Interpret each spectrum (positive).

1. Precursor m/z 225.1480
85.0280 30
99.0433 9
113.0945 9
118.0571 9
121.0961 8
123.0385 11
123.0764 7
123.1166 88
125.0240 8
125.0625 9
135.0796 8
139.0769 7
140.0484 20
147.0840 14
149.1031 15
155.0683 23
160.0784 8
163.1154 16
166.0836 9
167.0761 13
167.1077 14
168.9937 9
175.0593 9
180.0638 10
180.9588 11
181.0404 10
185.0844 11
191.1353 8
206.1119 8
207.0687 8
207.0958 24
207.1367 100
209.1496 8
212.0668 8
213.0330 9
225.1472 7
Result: Composition C13H21O3+; not identified further. (p = 0.98). Observed at 2.0 min.
Annotated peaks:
- 225.1472 = C13H21O3+ precursor
- 207.1367 = C13H19O2+ (H2O lost)
- 135.0796 = C9H11O+ (C4H10O2 lost)
- 125.0240 = C6H5O3+
- 123.1166 = C9H15+
- 99.0433 = C5H7O2+
- 85.0280 = C4H5O2+

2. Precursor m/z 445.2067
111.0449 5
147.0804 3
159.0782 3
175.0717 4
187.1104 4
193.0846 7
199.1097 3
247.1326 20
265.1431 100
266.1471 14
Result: Level 2: C21H32O10 | [M+H]+ | CC(C=CC1(O)C2(C)COC1(C)CC(OC1OC(CO)C(O)C(O)C1O)C2)=CC(=O)O Regioisomers cannot be ruled out by MS2. Observed at 2.3 min.
Annotated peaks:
- 265.1431 = C15H21O4+
- 247.1326 = C15H19O3+
- 193.0846 = C11H13O3+
- 147.0804 = C10H11O+

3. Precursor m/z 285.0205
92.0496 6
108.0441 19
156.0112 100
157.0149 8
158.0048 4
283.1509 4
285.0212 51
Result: C10H9ClN4O2S, seen as [M+H]+; assigned to Sulfachloropyridazine, Nc1ccc(S(=O)(=O)Nc2ccc(Cl)nn2)cc1. (p = 0.91). Observed at 2.4 min.
Annotated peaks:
- 285.0212 = C10H10ClN4O2S+ precursor
- 156.0112 = C6H6NO2S+ (*S(=O)(=O)c1ccc(N)cc1)
- 108.0441 = C6H6NO+
- 92.0496 = C6H6N+ (*c1ccc(N)cc1)
Ranked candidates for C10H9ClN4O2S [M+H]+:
- Sulfachloropyridazine, Nc1ccc(S(=O)(=O)Nc2ccc(Cl)nn2)cc1, p=91%
- Sulfaclozine, Nc1ccc(S(=O)(=O)Nc2cncc(Cl)n2)cc1, p=4%
- something else, p=5%

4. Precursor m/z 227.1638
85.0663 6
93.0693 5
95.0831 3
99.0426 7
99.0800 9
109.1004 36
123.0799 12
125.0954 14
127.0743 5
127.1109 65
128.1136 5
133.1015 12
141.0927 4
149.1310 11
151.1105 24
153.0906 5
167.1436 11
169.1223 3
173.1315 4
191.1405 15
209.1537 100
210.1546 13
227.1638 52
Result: Ion C13H23O3+, likely [M+H]+ of C13H22O3; structure open. (p = 0.96). Observed at 2.8 min.
Annotated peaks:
- 227.1638 = C13H23O3+ precursor
- 209.1537 = C13H21O2+ (H2O lost)
- 173.1315 = C13H17+ (3 H2O lost)
- 167.1436 = C11H19O+ (C2H4O2 lost)
- 153.0906 = C9H13O2+ (C4H10O lost)
- 151.1105 = C10H15O+ (C3H8O2 lost)
- 133.1015 = C10H13+ (C3H10O3 lost)
- 127.1109 = C8H15O+
- 127.0743 = C7H11O2+
- 125.0954 = C8H13O+
- 123.0799 = C8H11O+
- 109.1004 = C8H13+
- 99.0800 = C6H11O+
- 93.0693 = C7H9+

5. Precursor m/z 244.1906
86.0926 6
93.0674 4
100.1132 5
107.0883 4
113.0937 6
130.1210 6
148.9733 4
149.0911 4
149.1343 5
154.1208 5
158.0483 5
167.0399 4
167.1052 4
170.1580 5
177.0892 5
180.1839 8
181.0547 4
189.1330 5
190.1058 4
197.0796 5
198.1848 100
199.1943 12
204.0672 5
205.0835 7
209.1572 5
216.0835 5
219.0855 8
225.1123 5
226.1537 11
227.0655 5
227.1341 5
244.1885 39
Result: Composition C13H26NO3+; not identified further. (p = 0.95). Observed at 2.9 min.
Annotated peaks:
- 244.1885 = C13H26NO3+ precursor
- 198.1848 = C12H24NO+ (CH2O2 lost)

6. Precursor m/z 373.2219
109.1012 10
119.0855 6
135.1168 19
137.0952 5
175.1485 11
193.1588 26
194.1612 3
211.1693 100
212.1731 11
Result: Composition C19H33O7+; not identified further. Class: Fatty Acyls. (p = 1.00). Observed at 3.0 min.
Annotated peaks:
- 211.1693 = C13H23O2+
- 193.1588 = C13H21O+
- 175.1485 = C13H19+
- 137.0952 = C9H13O+
- 135.1168 = C10H15+
- 119.0855 = C9H11+
- 109.1012 = C8H13+

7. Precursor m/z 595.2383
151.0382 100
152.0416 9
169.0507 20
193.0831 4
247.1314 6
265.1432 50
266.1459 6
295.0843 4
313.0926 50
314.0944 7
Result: Composition C29H39O13+; not identified further. (p = 0.98). Observed at 3.2 min.
Annotated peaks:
- 313.0926 = C14H17O8+
- 265.1432 = C15H21O4+
- 247.1314 = C15H19O3+
- 151.0382 = C8H7O3+

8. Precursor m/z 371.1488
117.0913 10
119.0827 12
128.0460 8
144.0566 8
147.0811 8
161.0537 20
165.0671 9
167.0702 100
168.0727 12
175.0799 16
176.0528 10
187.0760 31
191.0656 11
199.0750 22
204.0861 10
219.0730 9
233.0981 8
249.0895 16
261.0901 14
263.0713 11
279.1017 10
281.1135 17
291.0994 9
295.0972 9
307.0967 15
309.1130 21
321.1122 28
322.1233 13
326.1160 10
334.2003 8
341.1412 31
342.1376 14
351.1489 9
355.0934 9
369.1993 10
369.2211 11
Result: Composition C21H23O6+; not identified further. (p = 0.91). Observed at 3.2 min.
Annotated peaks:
- 321.1122 = C20H17O4+ (CH6O2 lost)
- 309.1130 = C19H17O4+ (C2H6O2 lost)
- 307.0967 = C19H15O4+ (C2H8O2 lost)
- 295.0972 = C18H15O4+ (C3H8O2 lost)
- 279.1017 = C18H15O3+ (C3H8O3 lost)
- 261.0901 = C18H13O2+
- 249.0895 = C17H13O2+
- 199.0750 = C13H11O2+
- 167.0702 = C9H11O3+
- 147.0811 = C10H11O+
- 117.0913 = C6H13O2+

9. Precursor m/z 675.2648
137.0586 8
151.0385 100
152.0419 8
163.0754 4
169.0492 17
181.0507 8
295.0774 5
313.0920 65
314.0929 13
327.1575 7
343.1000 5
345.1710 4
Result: Composition C34H43O14+; not identified further. (p = 0.99). Observed at 3.3 min.
Annotated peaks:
- 327.1575 = C20H23O4+
- 313.0920 = C14H17O8+
- 169.0492 = C8H9O4+
- 163.0754 = C10H11O2+
- 151.0385 = C8H7O3+
- 137.0586 = C8H9O2+

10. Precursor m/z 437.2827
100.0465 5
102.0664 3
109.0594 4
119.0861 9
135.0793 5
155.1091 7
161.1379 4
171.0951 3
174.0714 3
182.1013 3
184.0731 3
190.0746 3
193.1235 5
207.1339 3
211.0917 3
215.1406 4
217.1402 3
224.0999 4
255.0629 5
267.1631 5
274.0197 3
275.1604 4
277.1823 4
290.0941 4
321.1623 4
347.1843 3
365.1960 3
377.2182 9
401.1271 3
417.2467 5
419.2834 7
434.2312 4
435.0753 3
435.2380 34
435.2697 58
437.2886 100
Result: No annotation. Observed at 3.8 min.

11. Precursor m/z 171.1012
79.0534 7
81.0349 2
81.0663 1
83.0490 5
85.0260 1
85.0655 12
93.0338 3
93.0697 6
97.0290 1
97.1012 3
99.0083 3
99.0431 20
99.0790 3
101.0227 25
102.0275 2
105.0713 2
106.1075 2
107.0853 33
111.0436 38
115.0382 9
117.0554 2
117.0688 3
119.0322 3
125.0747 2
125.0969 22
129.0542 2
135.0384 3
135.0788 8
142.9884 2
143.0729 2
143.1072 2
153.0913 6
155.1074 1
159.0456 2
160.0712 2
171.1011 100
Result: Ion C9H15O3+, likely [M+H]+ of C9H14O3; structure open. (p = 0.94). Observed at 3.8 min.
Annotated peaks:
- 171.1011 = C9H15O3+ precursor
- 153.0913 = C9H13O2+ (H2O lost)
- 143.1072 = C8H15O2+ (CO lost)
- 129.0542 = C6H9O3+ (C3H6 lost)
- 117.0688 = C9H9+ (3 H2O lost)
- 117.0554 = C5H9O3+ (C4H6 lost)
- 115.0382 = C5H7O3+ (C4H8 lost)
- 111.0436 = C6H7O2+ (C3H8O lost)
- 107.0853 = C8H11+ (CH2O2 + H2O lost)
- 101.0227 = C4H5O3+ (C5H10 lost)
- 99.0431 = C5H7O2+ (C4H8O lost)
- 99.0083 = C4H3O3+ (C5H12 lost)
- 97.1012 = C7H13+ (C2H2O3 lost)
- 93.0697 = C7H9+ (C2H6O3 lost)
- 93.0338 = C6H5O+ (C3H10O2 lost)
- 85.0655 = C5H9O+ (C4H6O2 lost)
- 83.0490 = C5H7O+ (C4H8O2 lost)
- 79.0534 = C6H7+ (C3H8O3 lost)

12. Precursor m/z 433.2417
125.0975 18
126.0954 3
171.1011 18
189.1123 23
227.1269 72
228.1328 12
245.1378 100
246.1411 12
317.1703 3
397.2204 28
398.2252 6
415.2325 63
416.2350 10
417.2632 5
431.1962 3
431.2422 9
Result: Best ion formula, uncertain: C21H37O9+. Observed at 4.1 min.
Annotated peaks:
- 415.2325 = C21H35O8+ (H2O lost)
- 397.2204 = C21H33O7+ (2 H2O lost)
- 245.1378 = C12H21O5+
- 227.1269 = C12H19O4+
- 189.1123 = C9H17O4+
- 171.1011 = C9H15O3+

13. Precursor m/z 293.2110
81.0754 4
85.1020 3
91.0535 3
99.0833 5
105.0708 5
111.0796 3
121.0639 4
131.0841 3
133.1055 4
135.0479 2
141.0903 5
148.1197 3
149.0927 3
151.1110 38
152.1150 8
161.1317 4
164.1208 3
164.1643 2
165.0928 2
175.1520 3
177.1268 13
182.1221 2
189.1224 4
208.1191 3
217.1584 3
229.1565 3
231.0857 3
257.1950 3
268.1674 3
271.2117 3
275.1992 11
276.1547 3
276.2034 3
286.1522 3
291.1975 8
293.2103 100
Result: Composition C18H29O3+; not identified further. (p = 0.97). Observed at 5.4 min.
Annotated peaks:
- 293.2103 = C18H29O3+ precursor
- 275.1992 = C18H27O2+ (H2O lost)
- 217.1584 = C15H21O+ (C3H8O2 lost)
- 177.1268 = C12H17O+
- 161.1317 = C12H17+
- 151.1110 = C10H15O+
- 141.0903 = C8H13O2+
- 121.0639 = C8H9O+
- 111.0796 = C7H11O+
- 91.0535 = C7H7+
- 85.1020 = C6H13+
Ranked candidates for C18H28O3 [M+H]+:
- Mueggelone, CCC=CCC1OC1C=CC1CCCCCCCC(=O)O1, p=21%
- 12,13(S)-EOTrE, CCC=CCC1OC1=CC=CCCCCCCCC(=O)O, p=3%
- something else, p=76%

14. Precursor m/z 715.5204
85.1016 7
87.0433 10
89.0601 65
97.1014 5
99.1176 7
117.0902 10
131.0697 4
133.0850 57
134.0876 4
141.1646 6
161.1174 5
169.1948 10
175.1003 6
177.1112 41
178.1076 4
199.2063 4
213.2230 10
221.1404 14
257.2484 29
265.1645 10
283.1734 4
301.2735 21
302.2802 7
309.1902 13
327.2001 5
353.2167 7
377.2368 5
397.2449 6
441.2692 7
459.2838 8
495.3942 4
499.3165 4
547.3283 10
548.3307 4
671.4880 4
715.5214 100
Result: Ion C36H75O13+, likely [M+H]+ of C36H74O13; structure open. (p = 0.95). Observed at 6.3 min.
Annotated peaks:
- 715.5214 = C36H75O13+ precursor
- 441.2692 = C20H41O10+
- 353.2167 = C16H33O8+
- 327.2001 = C14H31O8+
- 309.1902 = C14H29O7+
- 301.2735 = C18H37O3+
- 283.1734 = C12H27O7+
- 265.1645 = C12H25O6+
- 199.2063 = C13H27O+
- 177.1112 = C8H17O4+
- 169.1948 = C12H25+
- 161.1174 = C8H17O3+
- 133.0850 = C6H13O3+
- 131.0697 = C6H11O3+
- 117.0902 = C6H13O2+
- 99.1176 = C7H15+
- 97.1014 = C7H13+
- 89.0601 = C4H9O2+
- 87.0433 = C4H7O2+
- 85.1016 = C6H13+
Ranked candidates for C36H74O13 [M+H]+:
- CCCCCCCCCCCCOCCOCCOCCOCCOCCOCCOCCOCCOCCOCCOCCOCCO, p=30%
- something else, p=70%

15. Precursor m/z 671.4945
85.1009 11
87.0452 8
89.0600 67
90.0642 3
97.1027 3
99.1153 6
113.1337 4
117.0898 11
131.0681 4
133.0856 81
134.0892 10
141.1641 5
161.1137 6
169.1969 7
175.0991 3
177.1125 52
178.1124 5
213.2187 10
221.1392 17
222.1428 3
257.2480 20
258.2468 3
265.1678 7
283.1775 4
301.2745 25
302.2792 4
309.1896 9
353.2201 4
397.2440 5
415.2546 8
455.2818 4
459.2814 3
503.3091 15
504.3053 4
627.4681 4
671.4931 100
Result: Ion C34H71O12+, likely [M+H]+ of C34H70O12; structure open. (p = 0.96). Observed at 6.4 min.
Annotated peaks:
- 671.4931 = C34H71O12+ precursor
- 627.4681 = C32H67O11+ (C2H4O lost)
- 415.2546 = C18H39O10+
- 397.2440 = C18H37O9+
- 309.1896 = C14H29O7+
- 301.2745 = C18H37O3+
- 257.2480 = C16H33O2+
- 177.1125 = C8H17O4+
- 141.1641 = C10H21+
- 133.0856 = C6H13O3+
- 117.0898 = C6H13O2+
- 89.0600 = C4H9O2+
- 85.1009 = C6H13+
Ranked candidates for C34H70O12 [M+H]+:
- CCCCCCCCCCCCOCCOCCOCCOCCOCCOCCOCCOCCOCCOCCOCCO, p=45%
- something else, p=55%

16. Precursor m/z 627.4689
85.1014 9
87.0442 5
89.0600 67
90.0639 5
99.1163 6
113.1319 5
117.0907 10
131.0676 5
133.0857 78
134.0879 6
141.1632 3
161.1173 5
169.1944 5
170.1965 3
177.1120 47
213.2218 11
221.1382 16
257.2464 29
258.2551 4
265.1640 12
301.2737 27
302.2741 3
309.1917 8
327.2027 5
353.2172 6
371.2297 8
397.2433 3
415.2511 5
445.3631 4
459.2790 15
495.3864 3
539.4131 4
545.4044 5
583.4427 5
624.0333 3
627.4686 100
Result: Ion C32H67O11+, likely [M+H]+ of C32H66O11; structure open. (p = 0.98). Observed at 6.4 min.
Annotated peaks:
- 627.4686 = C32H67O11+ precursor
- 583.4427 = C30H63O10+ (C2H4O lost)
- 545.4044 = C30H57O8+ (C2H10O3 lost)
- 539.4131 = C28H59O9+ (C4H8O2 lost)
- 495.3864 = C26H55O8+
- 459.2790 = C20H43O11+
- 415.2511 = C18H39O10+
- 397.2433 = C18H37O9+
- 353.2172 = C16H33O8+
- 309.1917 = C14H29O7+
- 301.2737 = C18H37O3+
- 265.1640 = C12H25O6+
- 257.2464 = C16H33O2+
- 221.1382 = C10H21O5+
- 213.2218 = C14H29O+
- 177.1120 = C8H17O4+
- 169.1944 = C12H25+
- 161.1173 = C8H17O3+
- 141.1632 = C10H21+
- 133.0857 = C6H13O3+
- 117.0907 = C6H13O2+
- 113.1319 = C8H17+
- 99.1163 = C7H15+
- 89.0600 = C4H9O2+
- 87.0442 = C4H7O2+
- 85.1014 = C6H13+
Ranked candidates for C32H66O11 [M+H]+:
- CCCCCCCCCCCCOCCOCCOCCOCCOCCOCCOCCOCCOCCOCCO, p=46%
- something else, p=54%

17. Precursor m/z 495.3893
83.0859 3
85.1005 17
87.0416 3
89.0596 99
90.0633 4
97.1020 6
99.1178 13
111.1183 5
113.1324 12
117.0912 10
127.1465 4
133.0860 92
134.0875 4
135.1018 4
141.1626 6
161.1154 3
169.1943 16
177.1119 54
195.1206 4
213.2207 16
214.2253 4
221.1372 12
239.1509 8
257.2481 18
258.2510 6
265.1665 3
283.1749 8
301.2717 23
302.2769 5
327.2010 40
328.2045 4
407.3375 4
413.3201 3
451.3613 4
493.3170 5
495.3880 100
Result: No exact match. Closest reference: Laureth-5, CCCCCCCCCCCCOCCOCCOCCOCCOCCO ([M+H]+ 407.3367), shifted by +88.0524 (+C4H8O2). That gives C26H54O8 ([M+H]+). Treat the relationship as a lead only. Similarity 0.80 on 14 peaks. Observed at 6.4 min.
Annotated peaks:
- 495.3880 = C26H55O8+ precursor
- 407.3375 = C22H47O6+ (C4H8O2 lost)
- 327.2010 = C14H31O8+
- 283.1749 = C12H27O7+
- 257.2481 = C16H33O2+
- 221.1372 = C10H21O5+
- 177.1119 = C8H17O4+
- 169.1943 = C12H25+
- 133.0860 = C6H13O3+
- 117.0912 = C6H13O2+
- 113.1324 = C8H17+
- 97.1020 = C7H13+
- 89.0596 = C4H9O2+
- 85.1005 = C6H13+

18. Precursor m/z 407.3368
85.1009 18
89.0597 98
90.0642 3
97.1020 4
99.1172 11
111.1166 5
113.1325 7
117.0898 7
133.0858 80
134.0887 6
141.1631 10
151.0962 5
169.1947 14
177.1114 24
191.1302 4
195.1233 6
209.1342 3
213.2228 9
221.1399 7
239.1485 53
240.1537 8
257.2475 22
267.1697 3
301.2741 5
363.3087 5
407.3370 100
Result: C22H46O6, [M+H]+: Laureth-5 or an isomer (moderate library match). CCCCCCCCCCCCOCCOCCOCCOCCOCCO Chain, branch and double-bond positions are not determined. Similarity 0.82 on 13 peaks. Observed at 6.4 min.
Annotated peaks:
- 407.3370 = C22H47O6+ precursor
- 239.1485 = C10H23O6+
- 195.1233 = C8H19O5+
- 169.1947 = C12H25+
- 151.0962 = C6H15O4+
- 113.1325 = C8H17+
- 111.1166 = C8H15+
- 99.1172 = C7H15+
- 85.1009 = C6H13+
